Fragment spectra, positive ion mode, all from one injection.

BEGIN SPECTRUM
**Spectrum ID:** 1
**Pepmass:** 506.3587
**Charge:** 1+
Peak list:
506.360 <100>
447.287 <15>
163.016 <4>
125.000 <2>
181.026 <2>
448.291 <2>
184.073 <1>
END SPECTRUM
[M+H]+ of LPC O-18:2, C26H52NO6P; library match, given at the level the spectrum supports. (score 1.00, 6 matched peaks). RT 24.0 min.

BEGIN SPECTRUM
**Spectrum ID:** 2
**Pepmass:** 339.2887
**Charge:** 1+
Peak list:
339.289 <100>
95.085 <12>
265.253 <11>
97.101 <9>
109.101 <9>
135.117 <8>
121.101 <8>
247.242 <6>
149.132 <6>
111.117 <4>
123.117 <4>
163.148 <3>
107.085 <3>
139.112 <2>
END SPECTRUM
Ion formula C21H39O3+; adduct and structure open. RT 24.6 min.

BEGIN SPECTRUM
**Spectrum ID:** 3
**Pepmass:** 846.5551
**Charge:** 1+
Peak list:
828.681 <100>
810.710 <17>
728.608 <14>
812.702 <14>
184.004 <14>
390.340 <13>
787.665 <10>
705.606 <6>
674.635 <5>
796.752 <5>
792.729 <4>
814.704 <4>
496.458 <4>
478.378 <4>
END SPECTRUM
Not annotated. RT 24.2 min.

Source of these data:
Organism or sample type: Papio anubis
MS platform: LTQ Orbitrap Velos (Thermo Scientific)
Study design: Study of how moderate maternal nutrient restriction causing intrauterine growth restriction affects fetal baboon cardiac tissue. Lipidomics of fetal heart tissue was done, with fetuses from control-fed or 70% diet-restricted mothers.
Material: fetal cardiac tissue
Dataset: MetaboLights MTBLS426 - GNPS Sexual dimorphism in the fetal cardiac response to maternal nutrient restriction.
